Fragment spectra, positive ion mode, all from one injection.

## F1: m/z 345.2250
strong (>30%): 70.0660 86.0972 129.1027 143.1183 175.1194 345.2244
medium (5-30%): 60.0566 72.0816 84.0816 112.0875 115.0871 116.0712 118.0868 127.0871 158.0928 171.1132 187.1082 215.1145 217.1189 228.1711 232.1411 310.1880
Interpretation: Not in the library, but it fragments like leucylleucylarginine (CC(C)CC(N)C(=O)NC(CC(C)C)C(=O)NC(CCCN=C(N)N)C(=O)O) offset by -56.0626 = -C4H8. (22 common, 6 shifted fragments) That gives C14H28N6O4 ([M+H]+). The link is tentative. tR 0.7 min.
Peak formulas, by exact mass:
- 70.0660 C4H8N+
- 72.0816 C4H10N+
- 84.0816 C5H10N+
- 86.0972 C5H12N+
- 112.0875 C5H10N3+
- 115.0871 C5H11N2O+
- 116.0712 C5H10NO2+
- 129.1027 C6H13N2O+
- 143.1183 C7H15N2O+
- 158.0928 C6H12N3O2+ (loss of C8H17N3O2)
- 171.1132 C8H15N2O2+ (loss of C6H14N4O2)
- 175.1194 C6H15N4O2+ (loss of C8H14N2O2)
- 187.1082 C8H15N2O3+ (loss of C6H14N4O)
- 215.1145 C8H15N4O3+ (loss of C6H14N2O)
- 217.1189 C9H17N2O4+ (loss of C5H12N4)
- 228.1711 C11H22N3O2+ (loss of C3H7N3O2)
- 232.1411 C8H18N5O3+ (loss of C6H11NO)
- 310.1880 C14H24N5O3+ (loss of H2O + NH3)
- 345.2244 C14H29N6O4+ precursor

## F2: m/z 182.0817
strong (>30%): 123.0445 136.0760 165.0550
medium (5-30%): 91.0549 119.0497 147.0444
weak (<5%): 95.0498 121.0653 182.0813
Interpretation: Tyrosine, C9H11NO3, [M+H]+, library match (level 2). SMILES NC(Cc1ccc(O)cc1)C(=O)O. Class: Organic acids and derivatives > Carboxylic acids and derivatives. tR 0.8 min.
Peak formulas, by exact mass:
- 91.0549 C7H7+ (loss of C2H5NO3)
- 95.0498 C6H7O+ (loss of C3H5NO2)
- 119.0497 C8H7O+ (loss of CH5NO2)
- 121.0653 C8H9O+ (loss of CH3NO2)
- 123.0445 C7H7O2+ (loss of C2H5NO)
- 136.0760 C8H10NO+ (loss of CH2O2)
- 147.0444 C9H7O2+ (loss of H2O + NH3)
- 165.0550 C9H9O3+ (loss of NH3)
- 182.0813 C9H12NO3+ precursor

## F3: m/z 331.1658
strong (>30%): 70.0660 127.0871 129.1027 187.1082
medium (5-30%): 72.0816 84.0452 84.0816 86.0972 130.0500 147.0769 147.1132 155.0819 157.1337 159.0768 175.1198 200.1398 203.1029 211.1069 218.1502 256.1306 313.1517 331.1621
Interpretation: Ion C18H23N2O4+; neutral C18H22N2O4, RDBE 9; structure open. tR 0.8 min.
Peak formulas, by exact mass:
- 70.0660 C4H8N+
- 72.0816 C4H10N+
- 84.0452 C4H6NO+
- 84.0816 C5H10N+
- 86.0972 C5H12N+
- 127.0871 C6H11N2O+
- 129.1027 C6H13N2O+
- 130.0500 C5H8NO3+
- 147.0769 C5H11N2O3+ (loss of C13H12O)
- 147.1132 C6H15N2O2+ (loss of C12H8O2)
- 155.0819 C7H11N2O2+ (loss of C11H12O2)
- 157.1337 C8H17N2O+ (loss of C10H6O3)
- 159.0768 C6H11N2O3+ (loss of C12H12O)
- 187.1082 C8H15N2O3+ (loss of C10H8O)
- 203.1029 C8H15N2O4+ (loss of C10H8)

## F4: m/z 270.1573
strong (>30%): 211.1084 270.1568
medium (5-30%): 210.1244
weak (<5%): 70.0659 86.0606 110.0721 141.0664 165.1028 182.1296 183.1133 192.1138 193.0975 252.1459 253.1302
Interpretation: Likely formula C11H19N5O3 ([M+H]+, ion C11H20N5O3+). Class: Carboxylic acids and derivatives. tR 0.8 min.
Peak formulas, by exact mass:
- 165.1028 C9H13N2O+ (loss of C2H7N3O2)
- 183.1133 C9H15N2O2+ (loss of C2H5N3O)
- 210.1244 C10H16N3O2+ (loss of CH4N2O)
- 211.1084 C10H15N2O3+ (loss of CH5N3)
- 253.1302 C11H17N4O3+ (loss of NH3)
- 270.1568 C11H20N5O3+ precursor

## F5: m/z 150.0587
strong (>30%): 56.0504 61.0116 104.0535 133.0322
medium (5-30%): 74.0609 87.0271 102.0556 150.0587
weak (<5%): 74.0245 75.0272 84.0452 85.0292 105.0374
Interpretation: [M+H]+, C5H11NO2S, S(C)CCC(N)C(=O)O, Methionine [level 2]. Class: Carboxylic acids and derivatives. tR 0.8 min.
Peak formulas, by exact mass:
- 56.0504 C3H6N+ (loss of C2H6O2S)
- 61.0116 C2H5S+ (loss of C3H7NO2)
- 74.0245 C2H4NO2+ (loss of C3H8S)
- 74.0609 C3H8NO+ (loss of C2H4OS)
- 84.0452 C4H6NO+ (loss of CH6OS)
- 85.0292 C4H5O2+ (loss of CH7NS)
- 87.0271 C4H7S+ (loss of CH5NO2)
- 102.0556 C4H8NO2+ (loss of CH4S)
- 104.0535 C4H10NS+ (loss of CH2O2)
- 105.0374 C4H9OS+ (loss of CH3NO)
- 133.0322 C5H9O2S+ (loss of NH3)
- 150.0587 C5H12NO2S+ precursor

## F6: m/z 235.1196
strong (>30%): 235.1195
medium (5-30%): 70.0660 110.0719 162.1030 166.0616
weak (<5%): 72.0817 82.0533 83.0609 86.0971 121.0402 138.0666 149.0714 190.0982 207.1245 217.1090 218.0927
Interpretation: C11H14N4O2, seen as [M+H]+. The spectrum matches Cyclo(his-pro), O=C1NC(Cc2cnc[nH]2)C(=O)N2CCCC12 (MSI level 2). Compound class: Carboxylic acids and derivatives. tR 0.9 min.
Peak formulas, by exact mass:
- 70.0660 C4H8N+ (loss of C7H7N3O2)
- 110.0719 C5H8N3+ (loss of C6H7NO2)
- 138.0666 C6H8N3O+ (loss of C5H7NO)
- 162.1030 C9H12N3+ (loss of C2H3NO2)
- 166.0616 C7H8N3O2+ (loss of C4H7N)
- 190.0982 C10H12N3O+ (loss of CH3NO)
- 207.1245 C10H15N4O+ (loss of CO)
- 217.1090 C11H13N4O+ (loss of H2O)
- 235.1195 C11H15N4O2+ precursor

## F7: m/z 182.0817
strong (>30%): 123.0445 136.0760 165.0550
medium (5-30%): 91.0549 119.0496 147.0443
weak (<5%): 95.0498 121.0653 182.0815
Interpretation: [M+H]+ of Tyrosine (C9H11NO3); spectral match. c1cc(CC(N)C(=O)O)ccc1O. Class: Carboxylic acids and derivatives. tR 0.9 min.
Peak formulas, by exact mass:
- 91.0549 C7H7+ (loss of C2H5NO3)
- 95.0498 C6H7O+ (loss of C3H5NO2)
- 119.0496 C8H7O+ (loss of CH5NO2)
- 121.0653 C8H9O+ (loss of CH3NO2)
- 123.0445 C7H7O2+ (loss of C2H5NO)
- 136.0760 C8H10NO+ (loss of CH2O2)
- 147.0443 C9H7O2+ (loss of H2O + NH3)
- 165.0550 C9H9O3+ (loss of NH3)
- 182.0815 C9H12NO3+ precursor

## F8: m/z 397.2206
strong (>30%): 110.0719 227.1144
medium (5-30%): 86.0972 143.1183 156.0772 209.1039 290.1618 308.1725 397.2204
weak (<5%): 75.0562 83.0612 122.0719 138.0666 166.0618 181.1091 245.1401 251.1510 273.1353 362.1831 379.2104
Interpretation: Likely formula C17H28N6O5 ([M+H]+, ion C17H29N6O5+). Class: Polypeptides. tR 0.9 min.
Possible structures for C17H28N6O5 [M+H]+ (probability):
- CC(C)CC(NC(=O)CN)C(=O)NC(Cc1cnc[nH]1)C(=O)NC(C)C(=O)O (in silico): 0.12
- CCC(C)C(NC(=O)CN)C(=O)NC(Cc1cnc[nH]1)C(=O)NC(C)C(=O)O (in silico): 0.10
- none of these: 0.78
Peak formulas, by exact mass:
- 86.0972 C5H12N+
- 110.0719 C5H8N3+
- 143.1183 C7H15N2O+
- 156.0772 C6H10N3O2+
- 209.1039 C9H13N4O2+ (loss of C8H16N2O3)
- 227.1144 C9H15N4O3+ (loss of C8H14N2O2)
- 290.1618 C14H20N5O2+ (loss of C3H9NO3)
- 308.1725 C14H22N5O3+ (loss of C3H7NO2)
- 397.2204 C17H29N6O5+ precursor

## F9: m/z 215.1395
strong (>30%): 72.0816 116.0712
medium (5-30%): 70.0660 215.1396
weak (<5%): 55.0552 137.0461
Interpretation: Ion formula C10H19N2O3+; adduct and structure open. Class: Carboxylic acids and derivatives. Possibly formed in the source. tR 0.9 min.
Peak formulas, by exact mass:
- 70.0660 C4H8N+ (loss of C6H11NO3)
- 72.0816 C4H10N+ (loss of C6H9NO3)
- 116.0712 C5H10NO2+ (loss of C5H9NO)
- 215.1396 C10H19N2O3+ precursor

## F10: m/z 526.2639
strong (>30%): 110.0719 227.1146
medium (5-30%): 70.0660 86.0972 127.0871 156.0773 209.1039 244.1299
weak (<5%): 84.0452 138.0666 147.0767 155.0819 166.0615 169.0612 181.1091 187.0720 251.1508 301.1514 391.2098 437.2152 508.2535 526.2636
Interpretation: Likely formula C22H35N7O8 ([M+H]+, ion C22H36N7O8+). Class: Polypeptides. tR 0.9 min.
Possible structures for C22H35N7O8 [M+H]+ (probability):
- CCC(C)C(NC(=O)CNC(=O)C(N)CCC(=O)O)C(=O)NC(Cc1cnc[nH]1)C(=O)NC(C)C(=O)O (in silico): 0.14
- CC(C)CC(NC(=O)CNC(=O)C(N)CCC(=O)O)C(=O)NC(Cc1cnc[nH]1)C(=O)NC(C)C(=O)O: 0.08
- none of these: 0.78
Peak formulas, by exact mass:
- 70.0660 C4H8N+
- 86.0972 C5H12N+
- 110.0719 C5H8N3+
- 127.0871 C6H11N2O+
- 156.0773 C6H10N3O2+
- 169.0612 C7H9N2O3+
- 209.1039 C9H13N4O2+
- 227.1146 C9H15N4O3+
- 244.1299 C10H18N3O4+
- 526.2636 C22H36N7O8+ precursor

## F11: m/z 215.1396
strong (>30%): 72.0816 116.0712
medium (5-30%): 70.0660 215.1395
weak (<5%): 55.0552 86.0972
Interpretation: Level 2: Valylproline | C10H18N2O3 | [M+H]+ | CC(C)C(N)C(=O)N1CCCC1C(=O)O. Class: Organic acids and derivatives > Carboxylic acids and derivatives. tR 1.0 min.
Peak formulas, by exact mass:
- 55.0552 C4H7+ (loss of C6H12N2O3)
- 70.0660 C4H8N+ pyrrolinium (proline/pyrrolidine immonium)
- 72.0816 C4H10N+ valine immonium
- 86.0972 C5H12N+ (loss of C5H7NO3)
- 116.0712 C5H10NO2+ (*N1CCCC1C(=O)O)
- 215.1395 C10H19N2O3+ precursor

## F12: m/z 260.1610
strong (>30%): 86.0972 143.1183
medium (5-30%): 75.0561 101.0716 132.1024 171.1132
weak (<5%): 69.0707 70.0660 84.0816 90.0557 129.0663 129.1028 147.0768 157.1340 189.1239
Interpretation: Likely formula C11H21N3O4 ([M+H]+, ion C11H22N3O4+). tR 1.0 min.
Possible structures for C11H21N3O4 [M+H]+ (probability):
- Gly-Ile-Ala, CCC(C)C(NC(=O)CN)C(=O)NC(C)C(=O)O: 0.22
- Gly-Leu-Ala, CC(C)CC(NC(=O)CN)C(=O)NC(C)C(=O)O: 0.06
- Gly-Ala-Ile, CCC(C)C(NC(=O)C(C)NC(=O)CN)C(=O)O: 0.05
- none of these: 0.67
Peak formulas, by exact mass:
- 75.0561 C2H7N2O+ (loss of C9H15NO3)
- 86.0972 C5H12N+ (loss of C6H10N2O4)
- 101.0716 C4H9N2O+ (loss of C7H13NO3)
- 132.1024 C6H14NO2+ (loss of C5H8N2O2)
- 143.1183 C7H15N2O+ (loss of C4H7NO3)
- 171.1132 C8H15N2O2+ (loss of C3H7NO2)

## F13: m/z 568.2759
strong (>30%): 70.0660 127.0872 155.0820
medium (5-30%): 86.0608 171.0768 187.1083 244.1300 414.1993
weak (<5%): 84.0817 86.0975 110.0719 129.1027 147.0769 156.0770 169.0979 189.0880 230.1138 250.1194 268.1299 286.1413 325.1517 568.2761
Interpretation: Likely formula C24H37N7O9 ([M+H]+, ion C24H38N7O9+). Class: Polypeptides. tR 1.0 min.
Possible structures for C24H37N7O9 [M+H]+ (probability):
- CC(NC(=O)C1CCCN1C(=O)CNC(=O)C1CC(O)CN1C(=O)C1CCCN1C(=O)CN)C(=O)NCC(=O)O (in silico): 0.18
- none of these: 0.82
Peak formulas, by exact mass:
- 70.0660 C4H8N+
- 86.0608 C4H8NO+
- 110.0719 C5H8N3+
- 127.0872 C6H11N2O+
- 129.1027 C6H13N2O+
- 147.0769 C5H11N2O3+
- 155.0820 C7H11N2O2+
- 171.0768 C7H11N2O3+
- 187.1083 C8H15N2O3+
- 244.1300 C10H18N3O4+
- 250.1194 C12H16N3O3+
- 268.1299 C12H18N3O4+
- 414.1993 C17H28N5O7+ (loss of C7H10N2O2)
- 568.2761 C24H38N7O9+ precursor

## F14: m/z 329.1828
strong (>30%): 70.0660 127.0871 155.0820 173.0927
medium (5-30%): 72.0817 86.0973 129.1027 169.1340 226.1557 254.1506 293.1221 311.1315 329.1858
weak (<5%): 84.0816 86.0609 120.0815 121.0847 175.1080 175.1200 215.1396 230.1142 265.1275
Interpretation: Likely formula C14H24N4O5 ([M+H]+, ion C14H25N4O5+). Class: Polypeptides. tR 1.0 min.
Possible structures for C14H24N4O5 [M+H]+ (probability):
- CC(C)C(NC(=O)C1CCCN1C(=O)CN)C(=O)NCC(=O)O (in silico): 0.20
- none of these: 0.80
Peak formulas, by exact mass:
- 70.0660 C4H8N+
- 72.0817 C4H10N+
- 84.0816 C5H10N+
- 86.0973 C5H12N+
- 127.0871 C6H11N2O+
- 129.1027 C6H13N2O+
- 155.0820 C7H11N2O2+ (loss of C7H14N2O3)
- 169.1340 C9H17N2O+ (loss of C5H8N2O4)
- 173.0927 C7H13N2O3+ (loss of C7H12N2O2)
- 226.1557 C11H20N3O2+ (loss of C3H5NO3)
- 254.1506 C12H20N3O3+ (loss of C2H5NO2)
- 329.1858 C14H25N4O5+ precursor

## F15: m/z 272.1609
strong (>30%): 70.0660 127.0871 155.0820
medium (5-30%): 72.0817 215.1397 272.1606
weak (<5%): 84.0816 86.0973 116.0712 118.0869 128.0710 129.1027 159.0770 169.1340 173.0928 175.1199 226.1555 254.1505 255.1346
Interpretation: Ion formula C12H22N3O4+; adduct and structure open. Class: Polypeptides. Possibly formed in the source. tR 1.0 min.
Peak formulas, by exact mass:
- 70.0660 C4H8N+
- 72.0817 C4H10N+
- 86.0973 C5H12N+ (loss of C7H10N2O4)
- 127.0871 C6H11N2O+ (loss of C6H11NO3)
- 155.0820 C7H11N2O2+ (loss of C5H11NO2)
- 215.1397 C10H19N2O3+ (loss of C2H3NO)
- 272.1606 C12H22N3O4+ precursor

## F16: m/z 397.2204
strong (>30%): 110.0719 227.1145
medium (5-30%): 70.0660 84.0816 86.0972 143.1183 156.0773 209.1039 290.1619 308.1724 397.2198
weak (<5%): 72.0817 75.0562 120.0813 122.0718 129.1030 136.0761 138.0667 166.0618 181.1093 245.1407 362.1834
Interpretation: Likely formula C17H28N6O5 ([M+H]+, ion C17H29N6O5+). Class: Polypeptides. tR 1.0 min.
Possible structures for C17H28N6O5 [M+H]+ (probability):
- CC(C)CC(NC(=O)CN)C(=O)NC(Cc1cnc[nH]1)C(=O)NC(C)C(=O)O (in silico): 0.12
- CCC(C)C(NC(=O)CN)C(=O)NC(Cc1cnc[nH]1)C(=O)NC(C)C(=O)O (in silico): 0.10
- none of these: 0.78
Peak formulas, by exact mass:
- 70.0660 C4H8N+
- 84.0816 C5H10N+
- 86.0972 C5H12N+
- 110.0719 C5H8N3+
- 143.1183 C7H15N2O+
- 156.0773 C6H10N3O2+
- 209.1039 C9H13N4O2+ (loss of C8H16N2O3)
- 227.1145 C9H15N4O3+ (loss of C8H14N2O2)
- 290.1619 C14H20N5O2+ (loss of C3H9NO3)
- 308.1724 C14H22N5O3+ (loss of C3H7NO2)
- 397.2198 C17H29N6O5+ precursor

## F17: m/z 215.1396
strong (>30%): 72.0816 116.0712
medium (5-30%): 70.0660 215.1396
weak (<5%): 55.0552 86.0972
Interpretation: Valylproline, C10H18N2O3, [M+H]+, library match (level 2). SMILES CC(C)C(N)C(=O)N1CCCC1C(=O)O A positional isomer or stereoisomer could give the same spectrum. Class: Organic acids and derivatives > Carboxylic acids and derivatives. Possibly an in-source product of F15. tR 1.1 min.
Peak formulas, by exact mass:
- 55.0552 C4H7+ (loss of C6H12N2O3)
- 70.0660 C4H8N+ pyrrolinium (proline/pyrrolidine immonium)
- 72.0816 C4H10N+ valine immonium
- 86.0972 C5H12N+ (loss of C5H7NO3)
- 116.0712 C5H10NO2+ (*N1CCCC1C(=O)O)
- 215.1396 C10H19N2O3+ precursor

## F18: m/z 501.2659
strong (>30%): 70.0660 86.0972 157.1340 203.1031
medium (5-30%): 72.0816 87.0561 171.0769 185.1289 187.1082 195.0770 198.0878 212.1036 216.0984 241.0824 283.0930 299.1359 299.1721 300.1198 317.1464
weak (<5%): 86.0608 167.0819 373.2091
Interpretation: Likely formula C21H36N6O8 ([M+H]+, ion C21H37N6O8+). Class: Polypeptides. tR 1.1 min.
Possible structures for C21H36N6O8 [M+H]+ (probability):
- CC(C)CC(NC(=O)C(C)N)C(=O)NC(CC(N)=O)C(=O)N1CCCC1C(=O)NC(CO)C(=O)O (in silico): 0.16
- CC(C)CC(NC(=O)C(C)N)C(=O)NC(CC(N)=O)C(=O)NC(CO)C(=O)N1CCCC1C(=O)O: 0.03
- none of these: 0.81
Peak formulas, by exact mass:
- 70.0660 C4H8N+
- 72.0816 C4H10N+
- 86.0608 C4H8NO+
- 86.0972 C5H12N+
- 87.0561 C3H7N2O+
- 157.1340 C8H17N2O+
- 167.0819 C8H11N2O2+
- 171.0769 C7H11N2O3+
- 185.1289 C9H17N2O2+
- 187.1082 C8H15N2O3+
- 195.0770 C9H11N2O3+
- 198.0878 C8H12N3O3+
- 203.1031 C8H15N2O4+
- 212.1036 C9H14N3O3+
- 216.0984 C8H14N3O4+
- 241.0824 C10H13N2O5+
- 283.0930 C12H15N2O6+
- 299.1359 C12H19N4O5+
- 300.1198 C12H18N3O6+
- 317.1464 C12H21N4O6+ (loss of C9H16N2O2)
- 373.2091 C16H29N4O6+ (loss of C5H8N2O2)

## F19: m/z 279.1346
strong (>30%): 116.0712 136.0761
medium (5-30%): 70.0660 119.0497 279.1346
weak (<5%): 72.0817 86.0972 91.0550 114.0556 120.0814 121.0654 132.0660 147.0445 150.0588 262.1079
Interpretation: Neutral formula C14H18N2O4 ([M+H]+); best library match tyrosyl-proline, SMILES NC(Cc1ccc(O)cc1)C(=O)N1CCCC1C(=O)O. Compound class: Organic acids and derivatives > Carboxylic acids and derivatives. tR 1.1 min.
Peak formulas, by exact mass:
- 70.0660 C4H8N+ pyrrolinium (proline/pyrrolidine immonium)
- 91.0550 C7H7+ benzyl/tropylium
- 114.0556 C5H8NO2+ (*N1CCCC1C(=O)O)
- 116.0712 C5H10NO2+ (*N1CCCC1C(=O)O)
- 119.0497 C8H7O+ (loss of C6H12N2O3)
- 121.0654 C8H9O+ (loss of C6H10N2O3)
- 136.0761 C8H10NO+ tyrosine immonium
- 147.0445 C9H7O2+ (loss of C5H12N2O2)
- 262.1079 C14H16NO4+ (loss of NH3)
- 279.1346 C14H19N2O4+ precursor

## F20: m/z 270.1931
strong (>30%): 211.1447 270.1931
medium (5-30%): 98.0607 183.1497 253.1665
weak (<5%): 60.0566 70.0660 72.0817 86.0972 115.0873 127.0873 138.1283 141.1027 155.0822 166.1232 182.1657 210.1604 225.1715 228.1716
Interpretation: Likely formula C12H23N5O2 ([M+H]+, ion C12H24N5O2+). Class: Carboxylic acids and derivatives. tR 1.1 min.
Possible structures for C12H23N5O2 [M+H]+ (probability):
- cyclo(L-Leu-Arg), CC(C)CC1NC(=O)C(CCCNC(=N)N)NC1=O: 0.44
- CCC(C)C1NC(=O)C(CCCNC(=N)N)NC1=O (in silico): 0.07
- none of these: 0.49
Peak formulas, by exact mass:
- 70.0660 C4H8N+
- 98.0607 C5H8NO+ (loss of C7H16N4O)
- 183.1497 C10H19N2O+ (loss of C2H5N3O)
- 211.1447 C11H19N2O2+ (loss of CH5N3)
- 253.1665 C12H21N4O2+ (loss of NH3)
- 270.1931 C12H24N5O2+ precursor

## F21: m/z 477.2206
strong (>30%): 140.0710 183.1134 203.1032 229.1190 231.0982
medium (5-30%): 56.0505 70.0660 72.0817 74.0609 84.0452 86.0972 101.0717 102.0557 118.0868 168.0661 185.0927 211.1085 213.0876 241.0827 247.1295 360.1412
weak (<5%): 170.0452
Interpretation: Likely formula C19H32N4O10 ([M+H]+, ion C19H33N4O10+). Class: Polypeptides. tR 1.1 min.
Possible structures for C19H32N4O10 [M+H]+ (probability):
- CC(C)C(NC(=O)C(CCC(=O)O)NC(=O)C(CCC(=O)O)NC(=O)C(N)C(C)O)C(=O)O (in silico): 0.16
- none of these: 0.84
Peak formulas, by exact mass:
- 56.0505 C3H6N+
- 70.0660 C4H8N+
- 72.0817 C4H10N+
- 74.0609 C3H8NO+
- 84.0452 C4H6NO+
- 86.0972 C5H12N+
- 101.0717 C4H9N2O+
- 102.0557 C4H8NO2+
- 118.0868 C5H12NO2+
- 140.0710 C7H10NO2+
- 168.0661 C8H10NO3+
- 170.0452 C7H8NO4+
- 183.1134 C9H15N2O2+
- 185.0927 C8H13N2O3+
- 203.1032 C8H15N2O4+
- 211.1085 C10H15N2O3+
- 213.0876 C9H13N2O4+
- 229.1190 C10H17N2O4+
- 231.0982 C9H15N2O5+
- 241.0827 C10H13N2O5+
- 247.1295 C10H19N2O5+
- 360.1412 C14H22N3O8+ (loss of C5H11NO2)

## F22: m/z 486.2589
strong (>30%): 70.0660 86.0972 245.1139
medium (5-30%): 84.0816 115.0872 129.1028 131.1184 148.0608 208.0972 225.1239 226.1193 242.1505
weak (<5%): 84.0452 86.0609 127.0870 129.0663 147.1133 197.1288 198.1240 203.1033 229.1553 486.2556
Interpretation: Ion formula C21H36N5O8+; adduct and structure open. tR 1.1 min.
Peak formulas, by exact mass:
- 70.0660 C4H8N+
- 84.0452 C4H6NO+
- 84.0816 C5H10N+
- 86.0972 C5H12N+
- 115.0872 C5H11N2O+
- 129.1028 C6H13N2O+
- 131.1184 C6H15N2O+
- 148.0608 C5H10NO4+
- 208.0972 C11H14NO3+
- 225.1239 C11H17N2O3+
- 226.1193 C10H16N3O3+
- 229.1553 C11H21N2O3+
- 242.1505 C11H20N3O3+
- 245.1139 C10H17N2O5+
- 486.2556 C21H36N5O8+ precursor

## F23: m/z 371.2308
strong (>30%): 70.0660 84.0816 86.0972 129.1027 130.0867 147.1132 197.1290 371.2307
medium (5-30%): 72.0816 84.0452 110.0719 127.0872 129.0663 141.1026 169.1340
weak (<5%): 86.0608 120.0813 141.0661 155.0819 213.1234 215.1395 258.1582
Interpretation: Level 3: related to the [M+H]+ ion of PyroGlu-Pro-Lys, NCCCCC(NC(=O)C1CCCN1C(=O)C1CCC(=O)N1)C(=O)O, with +CH4 (+16.0313 Da). 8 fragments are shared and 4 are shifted. That gives C17H30N4O5 ([M+H]+). The scaffold is a hypothesis. tR 1.1 min.
Peak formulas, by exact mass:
- 70.0660 C4H8N+
- 84.0452 C4H6NO+
- 84.0816 C5H10N+
- 86.0972 C5H12N+
- 129.1027 C6H13N2O+
- 130.0867 C6H12NO2+
- 147.1132 C6H15N2O2+
- 197.1290 C10H17N2O2+ (loss of C7H14N2O3)
- 213.1234 C10H17N2O3+ (loss of C7H14N2O2)
- 371.2307 C17H31N4O5+ precursor

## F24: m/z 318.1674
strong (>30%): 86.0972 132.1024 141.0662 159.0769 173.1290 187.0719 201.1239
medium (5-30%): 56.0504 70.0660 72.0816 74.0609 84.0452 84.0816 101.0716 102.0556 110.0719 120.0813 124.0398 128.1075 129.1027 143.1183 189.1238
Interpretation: Likely formula C13H23N3O6 ([M+H]+, ion C13H24N3O6+). tR 1.2 min.
Peak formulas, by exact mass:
- 56.0504 C3H6N+
- 70.0660 C4H8N+
- 72.0816 C4H10N+
- 74.0609 C3H8NO+
- 84.0452 C4H6NO+
- 84.0816 C5H10N+
- 86.0972 C5H12N+
- 101.0716 C4H9N2O+
- 102.0556 C4H8NO2+
- 110.0719 C5H8N3+
- 120.0813 C8H10N+ (loss of C5H14N2O6)
- 124.0398 C6H6NO2+ (loss of C7H18N2O4)
- 128.1075 C7H14NO+ (loss of C6H10N2O5)
- 129.1027 C6H13N2O+ (loss of C7H11NO5)
- 132.1024 C6H14NO2+ (loss of C7H10N2O4)
- 141.0662 C6H9N2O2+ (loss of C7H15NO4)
- 143.1183 C7H15N2O+ (loss of C6H9NO5)
- 159.0769 C6H11N2O3+ (loss of C7H13NO3)
- 173.1290 C8H17N2O2+ (loss of C5H7NO4)
- 187.0719 C7H11N2O4+ (loss of C6H13NO2)
- 189.1238 C8H17N2O3+ (loss of C5H7NO3)
- 201.1239 C9H17N2O3+ (loss of C4H7NO3)

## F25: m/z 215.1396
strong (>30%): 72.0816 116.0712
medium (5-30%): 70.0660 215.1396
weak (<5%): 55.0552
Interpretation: Ion formula C10H19N2O3+; adduct and structure open. Class: Carboxylic acids and derivatives. Possibly formed in the source. tR 1.2 min.
Peak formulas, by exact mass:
- 70.0660 C4H8N+ (loss of C6H11NO3)
- 72.0816 C4H10N+ (loss of C6H9NO3)
- 116.0712 C5H10NO2+ (loss of C5H9NO)
- 215.1396 C10H19N2O3+ precursor

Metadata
Organism or sample type: Bifidobacterium longum
Instrument: Q Exactive
Preparation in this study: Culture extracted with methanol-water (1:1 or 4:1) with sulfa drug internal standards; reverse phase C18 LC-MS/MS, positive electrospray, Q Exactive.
Sample: method: C18 reverse phase, positive ESI, Q Exactive; strain: ATCC 15697; time: 18 h; treatment: no chemical mixture (control); extract: methanol-water 1:1
Title: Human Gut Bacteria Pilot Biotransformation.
